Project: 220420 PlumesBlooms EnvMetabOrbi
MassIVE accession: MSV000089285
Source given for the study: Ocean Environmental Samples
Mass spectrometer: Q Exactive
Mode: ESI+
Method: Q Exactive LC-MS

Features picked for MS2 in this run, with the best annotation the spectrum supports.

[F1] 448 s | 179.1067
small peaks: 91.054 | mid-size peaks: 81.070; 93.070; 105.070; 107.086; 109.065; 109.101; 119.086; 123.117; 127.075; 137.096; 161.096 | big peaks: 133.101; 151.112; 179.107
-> The ion is C11H15O2+. (p = 1.00).
Fragment ions: 179.107 C11H15O2+ precursor | 161.096 C11H13O+ | 151.112 C10H15O+ | 137.096 C9H13O+ | 133.101 C10H13+ | 127.075 C7H11O2+ | 123.117 C9H15+ | 119.086 C9H11+ | 109.101 C8H13+ | 109.065 C7H9O+ | 107.086 C8H11+ | 105.070 C8H9+ | 93.070 C7H9+ | 91.054 C7H7+ | 81.070 C6H9+

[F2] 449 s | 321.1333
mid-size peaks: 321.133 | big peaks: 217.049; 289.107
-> C17H21O6+; most likely C17H20O6 as [M+H]+. No structure assigned. (p = 0.94).
Fragment ions: 321.133 C17H21O6+ precursor | 289.107 C16H17O5+ | 217.049 C12H9O4+

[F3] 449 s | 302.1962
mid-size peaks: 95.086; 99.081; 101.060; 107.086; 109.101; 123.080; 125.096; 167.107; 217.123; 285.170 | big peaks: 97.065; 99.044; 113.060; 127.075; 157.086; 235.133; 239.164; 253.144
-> The ion is C15H28NO5+. (p = 0.98).
Fragment ions: 285.170 C15H25O5+ | 253.144 C14H21O4+ | 239.164 C14H23O3+ | 235.133 C14H19O3+ | 217.123 C14H17O2+ | 167.107 C10H15O2+ | 157.086 C8H13O3+ | 127.075 C7H11O2+ | 125.096 C8H13O+ | 123.080 C8H11O+ | 113.060 C6H9O2+ | 109.101 C8H13+ | 107.086 C8H11+ | 101.060 C5H9O2+ | 99.081 C6H11O+ | 99.044 C5H7O2+ | 97.065 C6H9O+ | 95.086 C7H11+

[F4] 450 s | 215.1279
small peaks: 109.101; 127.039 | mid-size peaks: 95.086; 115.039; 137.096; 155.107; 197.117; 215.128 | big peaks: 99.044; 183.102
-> The ion is C11H19O4+. Likely class: Keto acids and derivatives. (p = 1.00).
Fragment ions: 215.128 C11H19O4+ precursor | 197.117 C11H17O3+ | 183.102 C10H15O3+ | 155.107 C9H15O2+ | 137.096 C9H13O+ | 127.039 C6H7O3+ | 115.039 C5H7O3+ | 109.101 C8H13+ | 99.044 C5H7O2+ | 95.086 C7H11+

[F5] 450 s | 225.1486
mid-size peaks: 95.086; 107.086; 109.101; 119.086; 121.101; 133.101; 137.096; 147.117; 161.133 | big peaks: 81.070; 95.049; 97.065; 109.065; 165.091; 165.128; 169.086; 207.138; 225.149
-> The ion is C13H21O3+. (p = 1.00).
Fragment ions: 225.149 C13H21O3+ precursor | 207.138 C13H19O2+ | 169.086 C9H13O3+ | 165.128 C11H17O+ | 165.091 C10H13O2+ | 161.133 C12H17+ | 147.117 C11H15+ | 137.096 C9H13O+ | 133.101 C10H13+ | 121.101 C9H13+ | 119.086 C9H11+ | 109.101 C8H13+ | 109.065 C7H9O+ | 107.086 C8H11+ | 97.065 C6H9O+ | 95.086 C7H11+ | 95.049 C6H7O+ | 81.070 C6H9+

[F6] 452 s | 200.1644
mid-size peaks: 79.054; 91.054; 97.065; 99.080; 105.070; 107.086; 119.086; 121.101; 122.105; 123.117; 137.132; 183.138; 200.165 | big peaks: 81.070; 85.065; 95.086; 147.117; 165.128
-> The ion is C11H22NO2+. (p = 0.96).
Fragment ions: 200.165 C11H22NO2+ precursor | 183.138 C11H19O2+ | 165.128 C11H17O+ | 147.117 C11H15+ | 137.132 C10H17+ | 123.117 C9H15+ | 121.101 C9H13+ | 119.086 C9H11+ | 107.086 C8H11+ | 105.070 C8H9+ | 99.080 C6H11O+ | 97.065 C6H9O+ | 95.086 C7H11+ | 91.054 C7H7+ | 85.065 C5H9O+ | 81.070 C6H9+ | 79.054 C6H7+

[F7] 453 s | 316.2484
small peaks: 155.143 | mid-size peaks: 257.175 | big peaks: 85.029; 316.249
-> Lipid: CAR 10:0 (C17H33NO4, [M+H]+).
Fragment ions: 316.249 C17H34NO4+ precursor | 257.175 C14H25O4+ | 155.143 C10H19O+ | 85.029 C4H5O2+

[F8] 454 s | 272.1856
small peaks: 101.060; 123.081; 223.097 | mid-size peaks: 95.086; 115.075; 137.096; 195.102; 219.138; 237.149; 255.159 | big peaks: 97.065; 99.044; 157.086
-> The ion is C14H26NO4+. (p = 1.00).
Fragment ions: 255.159 C14H23O4+ | 237.149 C14H21O3+ | 219.138 C14H19O2+ | 195.102 C11H15O3+ | 157.086 C8H13O3+ | 137.096 C9H13O+ | 123.081 C8H11O+ | 115.075 C6H11O2+ | 101.060 C5H9O2+ | 99.044 C5H7O2+ | 97.065 C6H9O+ | 95.086 C7H11+

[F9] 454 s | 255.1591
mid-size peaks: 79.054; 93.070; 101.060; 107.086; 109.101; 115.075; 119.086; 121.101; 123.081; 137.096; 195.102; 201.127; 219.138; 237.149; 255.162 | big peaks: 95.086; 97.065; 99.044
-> The ion is C14H23O4+. (p = 0.99).
Fragment ions: 255.162 C14H23O4+ precursor | 237.149 C14H21O3+ | 219.138 C14H19O2+ | 201.127 C14H17O+ | 195.102 C11H15O3+ | 137.096 C9H13O+ | 123.081 C8H11O+ | 121.101 C9H13+ | 119.086 C9H11+ | 115.075 C6H11O2+ | 109.101 C8H13+ | 107.086 C8H11+ | 101.060 C5H9O2+ | 99.044 C5H7O2+ | 97.065 C6H9O+ | 95.086 C7H11+ | 93.070 C7H9+ | 79.054 C6H7+

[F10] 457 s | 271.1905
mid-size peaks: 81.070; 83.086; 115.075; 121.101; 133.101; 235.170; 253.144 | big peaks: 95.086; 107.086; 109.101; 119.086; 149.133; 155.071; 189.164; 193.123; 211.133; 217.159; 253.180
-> The ion is C15H27O4+. (p = 1.00).
Fragment ions: 253.180 C15H25O3+ | 235.170 C15H23O2+ | 217.159 C15H21O+ | 211.133 C12H19O3+ | 193.123 C12H17O2+ | 189.164 C14H21+ | 155.071 C8H11O3+ | 149.133 C11H17+ | 133.101 C10H13+ | 121.101 C9H13+ | 119.086 C9H11+ | 115.075 C6H11O2+ | 109.101 C8H13+ | 107.086 C8H11+ | 95.086 C7H11+ | 83.086 C6H11+ | 81.070 C6H9+

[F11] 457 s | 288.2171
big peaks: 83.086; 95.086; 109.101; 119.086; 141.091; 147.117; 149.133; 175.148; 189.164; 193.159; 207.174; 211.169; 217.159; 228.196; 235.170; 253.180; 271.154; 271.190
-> The ion is C15H30NO4+. (p = 1.00).
Fragment ions: 271.190 C15H27O4+ | 253.180 C15H25O3+ | 235.170 C15H23O2+ | 228.196 C13H26NO2+ | 217.159 C15H21O+ | 211.169 C13H23O2+ | 207.174 C14H23O+ | 193.159 C13H21O+ | 189.164 C14H21+ | 175.148 C13H19+ | 149.133 C11H17+ | 147.117 C11H15+ | 141.091 C8H13O2+ | 119.086 C9H11+ | 109.101 C8H13+ | 95.086 C7H11+ | 83.086 C6H11+

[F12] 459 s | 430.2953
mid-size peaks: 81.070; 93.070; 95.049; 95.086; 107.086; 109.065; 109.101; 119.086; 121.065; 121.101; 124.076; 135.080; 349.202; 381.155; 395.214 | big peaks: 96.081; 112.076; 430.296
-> The ion is C26H40NO4+. (p = 0.98).
Fragment ions: 430.296 C26H40NO4+ precursor | 135.080 C9H11O+ | 124.076 C7H10NO+ | 121.101 C9H13+ | 121.065 C8H9O+ | 119.086 C9H11+ | 112.076 C6H10NO+ | 109.101 C8H13+ | 109.065 C7H9O+ | 107.086 C8H11+ | 96.081 C6H10N+ | 95.086 C7H11+ | 95.049 C6H7O+ | 93.070 C7H9+ | 81.070 C6H9+

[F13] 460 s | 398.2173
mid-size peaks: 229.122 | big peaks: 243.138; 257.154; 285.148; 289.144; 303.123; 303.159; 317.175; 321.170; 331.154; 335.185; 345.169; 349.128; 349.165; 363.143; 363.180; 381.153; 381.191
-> C20H32NO7+; most likely C20H28O7 as [M+NH4]+. No structure assigned. (p = 0.98).
Fragment ions: 381.191 C20H29O7+ | 363.180 C20H27O6+ | 349.165 C19H25O6+ | 345.169 C20H25O5+ | 335.185 C19H27O5+ | 331.154 C19H23O5+ | 321.170 C18H25O5+ | 317.175 C19H25O4+ | 303.159 C18H23O4+ | 303.123 C17H19O5+ | 289.144 C17H21O4+ | 285.148 C18H21O3+ | 257.154 C17H21O2+

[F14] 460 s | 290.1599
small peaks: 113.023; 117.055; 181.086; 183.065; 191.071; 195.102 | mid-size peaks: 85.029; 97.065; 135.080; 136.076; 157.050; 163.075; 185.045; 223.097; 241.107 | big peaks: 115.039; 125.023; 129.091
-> C13H24NO6+; most likely C13H20O6 as [M+NH4]+. No structure assigned. (p = 0.97).
Fragment ions: 241.107 C12H17O5+ | 223.097 C12H15O4+ | 195.102 C11H15O3+ | 191.071 C11H11O3+ | 181.086 C10H13O3+ | 163.075 C10H11O2+ | 157.050 C7H9O4+ | 135.080 C9H11O+ | 129.091 C7H13O2+ | 125.023 C6H5O3+ | 117.055 C5H9O3+ | 115.039 C5H7O3+ | 113.023 C5H5O3+ | 97.065 C6H9O+ | 85.029 C4H5O2+

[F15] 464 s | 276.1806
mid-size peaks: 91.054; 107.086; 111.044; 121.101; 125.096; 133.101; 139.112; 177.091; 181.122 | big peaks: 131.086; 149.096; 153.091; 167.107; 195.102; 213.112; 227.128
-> The ion is C13H26NO5+. (p = 1.00).
Fragment ions: 227.128 C12H19O4+ | 213.112 C11H17O4+ | 195.102 C11H15O3+ | 181.122 C11H17O2+ | 177.091 C11H13O2+ | 167.107 C10H15O2+ | 149.096 C10H13O+ | 139.112 C9H15O+ | 133.101 C10H13+ | 131.086 C10H11+ | 125.096 C8H13O+ | 121.101 C9H13+ | 111.044 C6H7O2+ | 107.086 C8H11+ | 91.054 C7H7+

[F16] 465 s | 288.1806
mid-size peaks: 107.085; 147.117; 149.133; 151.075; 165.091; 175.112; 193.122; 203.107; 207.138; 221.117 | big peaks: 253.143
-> C14H26NO5+; most likely C14H22O5 as [M+NH4]+. No structure assigned. (p = 0.99).
Fragment ions: 253.143 C14H21O4+ | 221.117 C13H17O3+ | 207.138 C13H19O2+ | 203.107 C13H15O2+ | 193.122 C12H17O2+ | 175.112 C12H15O+ | 151.075 C9H11O2+ | 149.133 C11H17+ | 147.117 C11H15+ | 107.085 C8H11+

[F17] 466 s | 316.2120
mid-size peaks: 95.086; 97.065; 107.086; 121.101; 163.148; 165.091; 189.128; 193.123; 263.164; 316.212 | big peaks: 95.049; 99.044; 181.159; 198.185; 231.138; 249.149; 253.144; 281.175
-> The ion is C16H30NO5+. (p = 1.00).
Fragment ions: 316.212 C16H30NO5+ precursor | 281.175 C16H25O4+ | 263.164 C16H23O3+ | 253.144 C14H21O4+ | 249.149 C15H21O3+ | 231.138 C15H19O2+ | 198.185 C12H24NO+ | 189.128 C13H17O+ | 181.159 C12H21O+ | 165.091 C10H13O2+ | 163.148 C12H19+ | 121.101 C9H13+ | 107.086 C8H11+ | 99.044 C5H7O2+ | 97.065 C6H9O+ | 95.086 C7H11+ | 95.049 C6H7O+

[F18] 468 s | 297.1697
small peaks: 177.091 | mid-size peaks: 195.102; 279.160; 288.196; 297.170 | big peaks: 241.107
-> C16H25O5+; most likely C16H24O5 as [M+H]+. No structure assigned. (p = 0.90).
Fragment ions: 297.170 C16H25O5+ precursor | 279.160 C16H23O4+ | 241.107 C12H17O5+ | 195.102 C11H15O3+ | 177.091 C11H13O2+

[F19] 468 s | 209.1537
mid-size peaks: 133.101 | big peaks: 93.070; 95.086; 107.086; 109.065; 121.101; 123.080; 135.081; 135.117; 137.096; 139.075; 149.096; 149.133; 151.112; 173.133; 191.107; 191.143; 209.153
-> The ion is C13H21O2+. (p = 1.00).
Fragment ions: 209.153 C13H21O2+ precursor | 191.143 C13H19O+ | 173.133 C13H17+ | 151.112 C10H15O+ | 149.133 C11H17+ | 149.096 C10H13O+ | 139.075 C8H11O2+ | 137.096 C9H13O+ | 135.117 C10H15+ | 135.081 C9H11O+ | 133.101 C10H13+ | 123.080 C8H11O+ | 121.101 C9H13+ | 109.065 C7H9O+ | 107.086 C8H11+ | 95.086 C7H11+ | 93.070 C7H9+

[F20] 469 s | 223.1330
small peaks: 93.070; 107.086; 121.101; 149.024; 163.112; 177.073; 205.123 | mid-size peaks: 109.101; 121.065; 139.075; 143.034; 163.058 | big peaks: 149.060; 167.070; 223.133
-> The ion is C13H19O3+. (p = 1.00).
Fragment ions: 223.133 C13H19O3+ precursor | 205.123 C13H17O2+ | 167.070 C9H11O3+ | 163.112 C11H15O+ | 149.060 C9H9O2+ | 139.075 C8H11O2+ | 121.101 C9H13+ | 121.065 C8H9O+ | 109.101 C8H13+ | 107.086 C8H11+ | 93.070 C7H9+

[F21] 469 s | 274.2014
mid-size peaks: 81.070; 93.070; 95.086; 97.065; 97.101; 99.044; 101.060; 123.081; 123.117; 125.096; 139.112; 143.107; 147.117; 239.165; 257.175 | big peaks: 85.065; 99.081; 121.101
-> The ion is C14H28NO4+. (p = 0.98).
Fragment ions: 257.175 C14H25O4+ | 239.165 C14H23O3+ | 147.117 C11H15+ | 143.107 C8H15O2+ | 139.112 C9H15O+ | 125.096 C8H13O+ | 123.117 C9H15+ | 123.081 C8H11O+ | 121.101 C9H13+ | 101.060 C5H9O2+ | 99.081 C6H11O+ | 99.044 C5H7O2+ | 97.101 C7H13+ | 97.065 C6H9O+ | 95.086 C7H11+ | 93.070 C7H9+ | 85.065 C5H9O+ | 81.070 C6H9+

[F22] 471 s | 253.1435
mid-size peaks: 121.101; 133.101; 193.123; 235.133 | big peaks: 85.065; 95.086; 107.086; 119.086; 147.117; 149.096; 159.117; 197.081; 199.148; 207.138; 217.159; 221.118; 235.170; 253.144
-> The ion is C14H21O4+. (p = 1.00).
Fragment ions: 253.144 C14H21O4+ precursor | 235.133 C14H19O3+ | 221.118 C13H17O3+ | 207.138 C13H19O2+ | 197.081 C10H13O4+ | 193.123 C12H17O2+ | 159.117 C12H15+ | 149.096 C10H13O+ | 147.117 C11H15+ | 133.101 C10H13+ | 121.101 C9H13+ | 119.086 C9H11+ | 107.086 C8H11+ | 95.086 C7H11+ | 85.065 C5H9O+

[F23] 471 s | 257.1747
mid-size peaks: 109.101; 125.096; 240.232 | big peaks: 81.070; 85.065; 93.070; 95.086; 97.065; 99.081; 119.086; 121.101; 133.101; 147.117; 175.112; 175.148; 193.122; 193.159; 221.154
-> The ion is C14H25O4+. (p = 1.00).
Fragment ions: 221.154 C14H21O2+ | 193.159 C13H21O+ | 193.122 C12H17O2+ | 175.148 C13H19+ | 175.112 C12H15O+ | 147.117 C11H15+ | 133.101 C10H13+ | 125.096 C8H13O+ | 121.101 C9H13+ | 119.086 C9H11+ | 109.101 C8H13+ | 99.081 C6H11O+ | 97.065 C6H9O+ | 95.086 C7H11+ | 93.070 C7H9+ | 85.065 C5H9O+ | 81.070 C6H9+

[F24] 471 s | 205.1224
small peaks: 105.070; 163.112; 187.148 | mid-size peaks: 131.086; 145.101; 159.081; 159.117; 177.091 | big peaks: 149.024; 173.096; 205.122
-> The ion is C13H17O2+. (p = 0.99).
Fragment ions: 205.122 C13H17O2+ precursor | 177.091 C11H13O2+ | 173.096 C12H13O+ | 163.112 C11H15O+ | 159.117 C12H15+ | 159.081 C11H11O+ | 145.101 C11H13+ | 131.086 C10H11+ | 105.070 C8H9+

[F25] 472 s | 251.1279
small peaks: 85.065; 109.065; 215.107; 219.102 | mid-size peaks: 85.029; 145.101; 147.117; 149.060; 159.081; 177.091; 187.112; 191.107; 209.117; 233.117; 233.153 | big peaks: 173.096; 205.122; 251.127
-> C14H19O4+; most likely C14H18O4 as [M+H]+. No structure assigned. (p = 0.83).
Fragment ions: 251.127 C14H19O4+ precursor | 233.117 C14H17O3+ | 219.102 C13H15O3+ | 215.107 C14H15O2+ | 209.117 C12H17O3+ | 205.122 C13H17O2+ | 191.107 C12H15O2+ | 187.112 C13H15O+ | 177.091 C11H13O2+ | 173.096 C12H13O+ | 159.081 C11H11O+ | 149.060 C9H9O2+ | 147.117 C11H15+ | 145.101 C11H13+ | 109.065 C7H9O+ | 85.065 C5H9O+ | 85.029 C4H5O2+

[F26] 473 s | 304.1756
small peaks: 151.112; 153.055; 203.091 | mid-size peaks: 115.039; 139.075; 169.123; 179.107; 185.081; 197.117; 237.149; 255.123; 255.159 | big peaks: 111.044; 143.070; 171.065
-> C14H26NO6+; most likely C14H22O6 as [M+NH4]+. No structure assigned. (p = 0.98).
Fragment ions: 255.123 C13H19O5+ | 203.091 C9H15O5+ | 197.117 C11H17O3+ | 185.081 C9H13O4+ | 179.107 C11H15O2+ | 171.065 C8H11O4+ | 169.123 C10H17O2+ | 153.055 C8H9O3+ | 151.112 C10H15O+ | 143.070 C7H11O3+ | 139.075 C8H11O2+ | 115.039 C5H7O3+ | 111.044 C6H7O2+

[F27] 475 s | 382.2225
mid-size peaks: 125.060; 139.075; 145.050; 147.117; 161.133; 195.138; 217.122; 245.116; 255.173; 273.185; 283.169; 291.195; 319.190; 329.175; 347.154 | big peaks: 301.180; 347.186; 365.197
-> C20H32NO6+; most likely C20H28O6 as [M+NH4]+. No structure assigned. (p = 1.00).
Fragment ions: 365.197 C20H29O6+ | 347.186 C20H27O5+ | 329.175 C20H25O4+ | 319.190 C19H27O4+ | 301.180 C19H25O3+ | 291.195 C18H27O3+ | 283.169 C19H23O2+ | 273.185 C18H25O2+ | 217.122 C14H17O2+ | 195.138 C12H19O2+ | 161.133 C12H17+ | 147.117 C11H15+ | 145.050 C6H9O4+ | 139.075 C8H11O2+ | 125.060 C7H9O2+

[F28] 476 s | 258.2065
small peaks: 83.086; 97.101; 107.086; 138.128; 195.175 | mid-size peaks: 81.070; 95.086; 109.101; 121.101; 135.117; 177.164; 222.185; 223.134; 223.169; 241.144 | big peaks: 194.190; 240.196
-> C14H28NO3+; most likely C14H27NO3 as [M+H]+. No structure assigned. Likely class: Fatty Acyls. (p = 0.97).
Fragment ions: 240.196 C14H26NO2+ | 223.169 C14H23O2+ | 222.185 C14H24NO+ | 195.175 C13H23O+ | 194.190 C13H24N+ | 177.164 C13H21+ | 138.128 C9H16N+ | 135.117 C10H15+ | 121.101 C9H13+ | 109.101 C8H13+ | 107.086 C8H11+ | 97.101 C7H13+ | 95.086 C7H11+ | 83.086 C6H11+ | 81.070 C6H9+
Chance of each structure for C14H27NO3 [M+H]+: 0.12 14-amino-14-oxotetradecanoic acid, NC(=O)CCCCCCCCCCCCC(=O)O (in silico) | 0.06 14-amino-7-oxotetradecanoic acid, NCCCCCCCC(=O)CCCCCC(=O)O | 0.82 other

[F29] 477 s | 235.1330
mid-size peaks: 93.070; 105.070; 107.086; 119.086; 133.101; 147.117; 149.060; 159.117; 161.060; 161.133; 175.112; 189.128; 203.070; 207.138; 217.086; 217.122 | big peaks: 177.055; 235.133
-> The ion is C14H19O3+. (p = 0.99).
Fragment ions: 235.133 C14H19O3+ precursor | 217.122 C14H17O2+ | 207.138 C13H19O2+ | 189.128 C13H17O+ | 177.055 C10H9O3+ | 175.112 C12H15O+ | 161.133 C12H17+ | 161.060 C10H9O2+ | 159.117 C12H15+ | 149.060 C9H9O2+ | 147.117 C11H15+ | 133.101 C10H13+ | 119.086 C9H11+ | 107.086 C8H11+ | 105.070 C8H9+ | 93.070 C7H9+
Chance of each structure for C14H18O3 [M+H]+: 0.11 CC1(C)CC2CC(C=O)=C3COC(=O)CC32C1 | 0.05 CC(C)=CCC1C(C)=CCC2C(=O)OC(=O)C21 | 0.03 C=C1C(C)CCC2C(C)C(=O)C3C(=O)OCC132 | 0.81 other
